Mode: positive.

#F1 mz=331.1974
    84.044 151 C4H6NO+
    85.029 146 C4H5O2+
    86.097 826 C5H12N+
    87.056 95 C3H7N2O+
    102.055 376 C4H8NO2+
    104.071 167 C4H10NO2+
    130.065 125 C9H8N+
    130.088 109
    143.118 617 C7H15N2O+
    144.066 418 C6H10NO3+
    147.076 1000 C5H11N2O3+
    157.134 382 C8H17N2O+
    162.076 667 C6H12NO4+
    171.113 141 C8H15N2O2+
    171.149 102 C9H19N2O+
    182.129 155 C9H16N3O+
    183.113 148 C9H15N2O2+
    199.180 117 C11H23N2O+
Annotation: Likely formula C14H26N4O5 ([M+H]+, ion C14H27N4O5+). (p = 0.94). RT = 45 s

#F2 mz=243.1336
    83.061 360
    84.045 576 C4H6NO+
    84.081 57 C5H10N+
    86.097 1000 C5H12N+
    87.101 65
    102.056 38
    129.066 157 C5H9N2O2+
    129.104 61
    132.102 508 C6H14NO2+
    138.093 53
    141.068 44
    183.113 188 C9H15N2O2+
    196.148 79
    197.129 490 C10H17N2O2+
    198.135 81
    203.053 158
    203.142 47
    243.137 79 C11H19N2O4+ precursor
Annotation: Level 3: related to the [M+H]+ ion of Pyroglutamylvaline, CC(C)C(NC(=O)C1CCC(=O)N1)C(=O)O, with +CH2 (+14.0157 Da). Likely C11H18N2O4, observed as [M+H]+. Treat the relationship as a lead only. RT = 38 s

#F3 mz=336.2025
    112.088 32
    115.088 38
    116.071 125 C5H10NO2+
    120.081 793 C8H10N+
    121.084 74
    130.086 210 C6H12NO2+
    136.076 40 C8H10NO+
    146.060 58 C9H8NO+
    172.108 420 C7H14N3O2+
    173.113 36
    189.135 47 C7H17N4O2+
    190.097 284 C10H12N3O+
    191.103 35
    193.097 41 C10H13N2O2+
    245.152 25
    287.150 43 C15H19N4O2+
    319.175 94 C16H23N4O3+
    336.203 1000 C16H26N5O3+ precursor
Annotation: Likely formula C16H25N5O3 ([M+H]+, ion C16H26N5O3+). (p = 0.99). RT = 66 s.
Candidates for C16H25N5O3 [M+H]+, with the chance of each: COC(=O)C(CCCNC(=N)N)NC(=O)C(N)Cc1ccccc1 (in silico), p=0.09 | N=C(N)NCCCCC(NC(=O)C(N)Cc1ccccc1)C(=O)O (in silico), p=0.04 | none of these, p=0.87

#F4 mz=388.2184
    84.045 70
    85.028 60 C4H5O2+
    86.097 156
    89.060 272 C4H9O2+
    102.056 44
    103.075 607 C5H11O2+
    104.080 38
    129.067 53
    133.086 194 C6H13O3+
    144.066 96
    147.078 109
    147.102 90 C7H15O3+
    161.092 116
    177.115 36
    186.090 45 C12H12NO+
    209.138 1000 C9H21O5+
    210.142 105
    258.108 70
Annotation: Likely formula C15H30O10 ([M+NH4]+, ion C15H34NO10+). Class: Organooxygen compounds. (p = 0.96). RT = 75 s.
Candidates for C15H30O10 [M+NH4]+, with the chance of each: COCCOCCOCCOCCOC1OC(CO)C(O)C(O)C1O (in silico), p=0.22 | none of these, p=0.78

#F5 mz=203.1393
    86.097 166 C5H12N+
    104.071 1000 C4H10NO2+
    105.074 54
    132.102 132 C6H14NO2+
    143.118 59 C7H15N2O+
    157.134 43 C8H17N2O+
    203.139 220 C9H19N2O3+ precursor
Annotation: Ion formula C9H19N2O3+; adduct and structure open. (p = 1.00). RT = 31 s

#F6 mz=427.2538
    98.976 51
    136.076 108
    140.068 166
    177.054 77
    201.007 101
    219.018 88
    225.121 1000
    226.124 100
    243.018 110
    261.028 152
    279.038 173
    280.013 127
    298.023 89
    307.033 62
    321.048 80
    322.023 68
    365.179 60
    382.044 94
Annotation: Unknown. RT = 46 s

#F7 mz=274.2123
    84.081 459 C5H10N+
    86.097 675 C5H12N+
    87.100 35
    120.065 34 C4H10NO3+
    129.102 567 C6H13N2O+
    130.106 49
    144.102 983 C7H14NO2+
    145.106 90
    157.134 123 C8H17N2O+
    159.113 74
    161.093 33
    161.128 1000 C7H17N2O2+
    162.132 93
    173.129 103
    242.186 61 C12H24N3O2+
    256.202 53 C13H26N3O2+
    257.183 33
    274.212 701 C13H28N3O3+ precursor
Annotation: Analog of isoleucyl-lysine (CCC(C)C(N)C(=O)NC(CCCCN)C(=O)O); mass difference +14.0157, +CH2. So [M+H]+ of C13H27N3O3. The link is tentative. RT = 32 s

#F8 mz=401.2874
    86.097 335 C5H12N+
    115.088 16 C5H11N2O+
    129.103 15 C6H13N2O+
    130.086 132 C6H12NO2+
    133.062 15 C4H9N2O3+
    142.098 90 C6H12N3O+
    143.119 39
    147.114 15
    172.108 260 C7H14N3O2+
    185.165 285 C10H21N2O+
    186.171 45
    189.135 62 C7H17N4O2+
    213.160 81 C11H21N2O2+
    271.176 94 C12H23N4O3+
    285.195 15
    366.255 28
    384.261 60 C18H34N5O4+
    401.287 1000 C18H37N6O4+ precursor
Annotation: Likely formula C18H36N6O4 ([M+H]+, ion C18H37N6O4+). (p = 0.97). RT = 57 s

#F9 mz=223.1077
    119.049 31 C8H7O+
    120.081 1000 C8H10N+ phenylalanine immonium
    121.084 97
    155.975 57
    166.086 550 C9H12NO2+ from *NC(Cc1ccccc1)C(=O)O
    167.090 65
    177.102 177 C10H13N2O+
    177.956 31
    191.057 94
    200.972 37
    223.108 30 C11H15N2O3+ precursor
Annotation: C11H14N2O3, seen as [M+H]+. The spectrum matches Glycyl-L-phenylalanine, NCC(=O)NC(Cc1ccccc1)C(=O)O (MSI level 2). RT = 59 s

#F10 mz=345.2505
    84.081 374 C5H10N+
    86.097 723 C5H12N+
    102.055 99 C4H8NO2+
    129.102 271 C6H13N2O+
    144.066 111 C6H10NO3+
    144.102 853 C7H14NO2+
    145.106 72
    147.076 323 C5H11N2O3+
    157.134 678 C8H17N2O+
    158.137 76
    161.092 136 C6H13N2O3+
    161.129 1000 C7H17N2O2+
    162.133 82
    171.149 135 C9H19N2O+
    185.128 92 C9H17N2O2+
    274.212 97 C13H28N3O3+
    311.159 73
    345.251 512 C16H33N4O4+ precursor
Annotation: Likely formula C16H32N4O4 ([M+H]+, ion C16H33N4O4+). (p = 0.99). RT = 34 s

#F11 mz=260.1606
    83.061 65 C4H7N2+
    84.045 244 C4H6NO+
    86.097 692 C5H12N+
    87.055 72 C3H7N2O+
    102.055 305 C4H8NO2+
    143.118 614 C7H15N2O+
    144.066 686 C6H10NO3+
    147.076 701 C5H11N2O3+
    157.134 72 C8H17N2O+
    161.092 235 C6H13N2O3+
    162.076 1000 C6H12NO4+
    171.113 138 C8H15N2O2+
    183.113 150 C9H15N2O2+
    197.129 147 C10H17N2O2+
    215.139 74 C10H19N2O3+
    242.150 186 C11H20N3O3+
    243.133 142 C11H19N2O4+
    260.160 80 C11H22N3O4+ precursor
Annotation: Likely formula C11H21N3O4 ([M+H]+, ion C11H22N3O4+). (p = 0.99). RT = 33 s

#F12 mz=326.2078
    85.029 113 C4H5O2+
    86.097 211 C5H12N+
    98.061 61 C5H8NO+
    116.071 205 C5H10NO2+
    117.091 216 C6H13O2+
    118.096 65
    127.041 74
    136.077 310
    137.080 109
    144.067 84
    162.076 184 C6H12NO4+
    183.149 444 C10H19N2O+
    211.144 431 C11H19N2O2+
    212.150 64
    213.124 1000 C10H17N2O3+
    214.127 144
    282.147 98
    308.158 127
Annotation: Likely formula C16H27N3O4 ([M+H]+, ion C16H28N3O4+). Class: Polypeptides. (p = 0.96). RT = 60 s.
Candidates for C16H27N3O4 [M+H]+, with the chance of each: Ile-Pro-Pro, CCC(C)C(N)C(=O)N1CCCC1C(=O)N1CCCC1C(=O)O, p=0.24 | Leu-Pro-Pro, CC(C)CC(N)C(=O)N1CCCC1C(=O)N1CCCC1C(=O)O, p=0.21 | none of these, p=0.55

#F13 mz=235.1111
    104.053 493 C4H10NS+
    116.071 57 C5H10NO2+
    127.087 232 C6H11N2O+
    144.066 60 C6H10NO3+
    147.047 377 C6H11O2S+
    164.074 1000 C6H14NO2S+
    165.078 89
    175.090 82 C7H15N2OS+
    187.110 79
    235.111 45 C9H19N2O3S+ precursor
Annotation: Likely formula C9H18N2O3S ([M+H]+, ion C9H19N2O3S+). Class: Carboxylic acids and derivatives. (p = 0.99). RT = 56 s.
Candidates for C9H18N2O3S [M+H]+, with the chance of each: COC(=O)C(CCSC)NC(=O)C(C)N (in silico), p=0.12 | none of these, p=0.88

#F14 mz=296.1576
    84.961 14
    86.097 432 C5H12N+
    87.100 54
    120.067 19
    120.081 25 C8H10N+
    136.063 111 C7H8N2O+•
    136.077 16
    165.057 17
    166.088 20
    176.940 14
    178.037 25
    182.082 31 C9H12NO3+
    204.936 17
    231.116 16
    232.928 65
    250.939 47
    256.913 19
    296.158 1000 C12H23N3NaO4+ precursor
Annotation: Likely formula C12H23N3O4 ([M+Na]+, ion C12H23N3NaO4+). This ion alone may not settle the call. (p = 0.92). RT = 68 s

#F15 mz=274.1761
    84.045 153 C4H6NO+
    86.097 708 C5H12N+
    87.100 44
    131.118 49 C6H15N2O+
    144.066 861 C6H10NO3+
    145.069 63
    161.092 1000 C6H13N2O3+
    162.096 76
    257.149 82 C12H21N2O4+
    274.176 161 C12H24N3O4+ precursor
Annotation: Likely formula C12H23N3O4 ([M+H]+, ion C12H24N3O4+). (p = 1.00). RT = 56 s.
Candidates for C12H23N3O4 [M+H]+, with the chance of each: COC(=O)C(CCC(N)=O)NC(=O)C(N)CC(C)C (in silico), p=0.13 | CCC(C)C(N)C(=O)NC(CCC(N)=O)C(=O)OC (in silico), p=0.05 | none of these, p=0.82

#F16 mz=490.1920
    85.029 202 C4H5O2+
    97.028 163 C5H5O2+
    120.081 463 C8H10N+
    127.039 75 C6H7O3+
    132.081 143 C9H10N+
    166.086 381 C9H12NO2+
    177.055 465 C10H9O3+
    178.089 93
    198.092 81 C13H12NO+
    244.097 214 C14H14NO3+
    246.113 106 C14H16NO3+
    264.123 320 C14H18NO4+
    292.117 961 C15H18NO5+
    293.121 171
    310.128 1000 C15H20NO6+
    311.131 175
    472.181 156 C21H30NO11+
    490.199 82
Annotation: Likely formula C21H31NO12 ([M+H]+, ion C21H32NO12+). (p = 0.97). RT = 33 s.
Candidates for C21H31NO12 [M+H]+, with the chance of each: O=C(O)C(Cc1ccccc1)NCC1(O)OCC(O)C(OC2OC(CO)C(O)C(O)C2O)C1O, p=0.24 | O=C(O)C(Cc1ccccc1)NCC1(O)OC(CO)C(OC2OC(CO)C(O)C(O)C2O)C1O (in silico), p=0.06 | none of these, p=0.70

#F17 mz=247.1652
    86.097 1000 C5H12N+
    87.100 62
    116.071 250 C5H10NO2+
    124.087 33
    134.081 865 C5H12NO3+
    135.085 68
    144.066 151
    188.071 53
    229.155 117
    247.165 54 C11H23N2O4+ precursor
Annotation: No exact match. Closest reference: Isoleucylglutamate, CCC(C)C(N)C(=O)NC(CCC(=O)O)C(=O)O ([M+H]+ 261.1445), shifted by -13.9793 (+H2 -O). That gives C11H22N2O4 ([M+H]+). The formula is firmer than the structure. RT = 63 s

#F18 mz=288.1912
    86.096 79 C5H12N+
    87.055 42 C3H7N2O+
    104.071 42 C4H10NO2+
    114.091 40
    159.113 497 C7H15N2O2+
    171.149 1000 C9H19N2O+
    172.153 121
    185.165 39
    187.108 122 C8H15N2O3+
    189.123 169 C8H17N2O3+
    199.144 364 C10H19N2O2+
    200.147 49
Annotation: Likely formula C13H25N3O4 ([M+H]+, ion C13H26N3O4+). (p = 0.99). RT = 41 s

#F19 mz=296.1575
    86.096 197 C5H12N+
    87.100 25
    91.055 6
    101.061 7
    107.050 8
    116.071 14 C5H10NO2+
    119.050 9
    134.081 36 C5H12NO3+
    136.076 120 C8H10NO+
    137.080 6
    144.068 7
    190.089 8
    232.928 20
    250.938 14
    279.138 9
    296.157 1000 C12H23N3NaO4+ precursor
Annotation: Likely formula C12H23N3O4 ([M+Na]+, ion C12H23N3NaO4+). This ion alone may not settle the call. (p = 0.92). RT = 44 s

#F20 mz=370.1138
    81.034 32
    109.029 31
    162.055 1000 C9H8NO2+
    163.059 116
    190.050 214 C10H8NO3+
    208.061 156 C10H10NO4+
    334.092 51 C16H16NO7+
    352.104 35
Annotation: Likely formula C16H19NO9 ([M+H]+, ion C16H20NO9+). (p = 0.98). RT = 38 s.
Candidates for C16H19NO9 [M+H]+, with the chance of each: 7-hydroxy-2-oxindole-3-acetic acid beta-glucoside, O=C(O)CC1C(=O)Nc2c(OC3OC(CO)C(O)C(O)C3O)cccc21, p=0.15 | none of these, p=0.85

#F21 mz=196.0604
    91.054 88 C7H7+
    119.049 189 C8H7O+
    122.060 43 C7H8NO+
    123.044 38
    136.076 1000
    137.060 497 C8H9O2+
    137.079 108
    138.063 52
    139.063 39
    140.071 240 C7H10NO2+
    147.044 124
    150.055 361 C8H8NO2+
    151.059 41
    178.050 448 C9H8NO3+
    179.053 52
    179.070 266
    180.074 36
    196.060 157 C9H10NO4+ precursor
Annotation: Likely formula C9H9NO4 ([M+H]+, ion C9H10NO4+). (p = 0.95). RT = 37 s.
Candidates for C9H9NO4 [M+H]+, with the chance of each: 2-Hydroxy-7-methoxy-2H-1,4-benzoxazin-3(4H)-one, COc1ccc2c(c1)OC(O)C(=O)N2, p=0.26 | none of these, p=0.74

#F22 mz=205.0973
    118.065 97 C8H8N+
    132.081 47 C9H10N+
    144.081 128 C10H10N+
    146.060 806 C9H8NO+
    147.063 101
    159.092 82 C10H11N2+
    170.060 44 C11H8NO+
    188.071 1000 C11H10NO2+
    189.074 163
Annotation: C11H12N2O2, seen as [M+H]+. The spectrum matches Tryptophan, NC(Cc1c[nH]c2ccccc12)C(=O)O (MSI level 2). Could also be O=C(O)CNCc1c[nH]c2ccccc12. RT = 67 s

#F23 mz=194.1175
    95.049 28 C6H7O+
    107.049 41 C7H7O+
    113.964 29
    122.060 38 C7H8NO+
    123.044 30 C7H7O2+
    132.045 46 C8H6NO+
    135.044 566 C8H7O2+
    136.048 50
    137.047 35
    139.063 33
    140.071 61 C7H10NO2+
    141.970 26
    150.055 367 C8H8NO2+
    166.050 53
    170.973 30
    172.953 35
    178.050 528
    194.118 1000 C11H16NO2+ precursor
Annotation: Ion formula C11H16NO2+; adduct and structure open. (p = 0.98). RT = 63 s

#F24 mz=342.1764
    85.028 74 C4H5O2+
    99.080 119 C6H11O+
    110.071 52
    117.091 1000 C6H13O2+
    118.094 90
    127.076 35
    163.097 80 C7H15O4+
    164.034 53 C8H6NO3+
    170.093 60
Annotation: Likely formula C13H24O9 ([M+NH4]+, ion C13H28NO9+). (p = 0.98). RT = 64 s

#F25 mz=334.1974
    86.097 47 C5H12N+
    101.071 132 C4H9N2O+
    116.071 104 C5H10NO2+
    128.107 74 C7H14NO+
    129.102 54 C6H13N2O+
    134.081 335 C5H12NO3+
    144.066 32
    173.129 1000 C8H17N2O2+
    174.132 103
    201.123 222 C9H17N2O3+
    215.139 42 C10H19N2O3+
    257.150 42 C12H21N2O4+
    281.150 31
    316.186 54 C14H26N3O5+
Annotation: Likely formula C14H27N3O6 ([M+H]+, ion C14H28N3O6+). (p = 0.99). RT = 41 s

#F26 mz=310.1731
    91.055 15 C7H7+
    102.056 13
    115.076 12
    119.049 24 C8H7O+
    136.076 361 C8H10NO+
    137.081 35
    148.061 31 C5H10NO4+
    180.072 26
    180.090 33
    193.100 17
    211.108 13
    225.121 50 C9H18N2NaO3+
    282.142 78 C11H21N3NaO4+
    310.173 1000 C13H25N3NaO4+ precursor
Annotation: Likely formula C13H25N3O4 ([M+Na]+, ion C13H25N3NaO4+). This ion alone may not settle the call. (p = 0.92). RT = 42 s

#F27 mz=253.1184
    84.082 35 C5H10N+
    87.056 34 C3H7N2O+
    104.108 47
    120.081 813 C8H10N+
    121.084 93
    149.061 37
    162.093 31
    164.019 117
    166.086 1000 C9H12NO2+
    167.090 138
    207.113 270 C11H15N2O2+
    208.118 33
    213.923 85
    235.108 84 C12H15N2O3+
Annotation: Level 3: C12H16N2O4 | [M+H]+ | Ser-phe or isomer | NC(CO)C(=O)NC(Cc1ccccc1)C(=O)O. RT = 52 s

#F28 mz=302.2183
    86.097 462 C5H12N+
    101.060 97 C5H9O2+
    116.071 93 C5H10NO2+
    129.102 41 C6H13N2O+
    130.086 382 C6H12NO2+
    134.081 254 C5H12NO3+
    137.060 76 C8H9O2+
    143.118 276 C7H15N2O+
    151.075 40 C9H11O2+
    156.113 238 C7H14N3O+
    171.113 71 C8H15N2O2+
    172.108 389 C7H14N3O2+
    181.086 82
    189.135 48 C7H17N4O2+
    215.139 40 C10H19N2O3+
    253.166 44 C12H21N4O2+
    285.191 73 C13H25N4O3+
    302.218 1000 C13H28N5O3+ precursor
Annotation: Likely formula C13H27N5O3 ([M+H]+, ion C13H28N5O3+). (p = 0.99). RT = 38 s

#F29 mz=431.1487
    84.045 114 C4H6NO+
    86.097 405 C5H12N+
    119.049 136 C8H7O+
    122.027 692 C3H8NO2S+
    130.050 259 C5H8NO3+
    137.060 882 C8H9O2+
    138.063 78
    140.068 101
    151.075 503 C9H11O2+
    152.079 60
    181.086 884 C10H13O3+
    182.089 107
    188.037 89 C7H10NO3S+
    217.155 188 C10H21N2O3+
    234.043 115 C8H12NO5S+
    251.069 1000
    252.072 105
    253.071 38
Annotation: Likely formula C18H26N2O8S ([M+H]+, ion C18H27N2O8S+). (p = 0.99). RT = 78 s.
Candidates for C18H26N2O8S [M+H]+, with the chance of each: COc1cc(C(CCO)SCC(NC(=O)CCC(N)C(=O)O)C(=O)O)ccc1O (in silico), p=0.11 | none of these, p=0.89

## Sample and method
Source: Zea mays
Acquired on: Q-Exactive
Preparation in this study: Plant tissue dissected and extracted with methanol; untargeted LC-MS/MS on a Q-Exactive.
Extract: methanol
Material: corn plant tissue
Treatment: untreated control
Dataset: Corn-Bacillus Interaction V
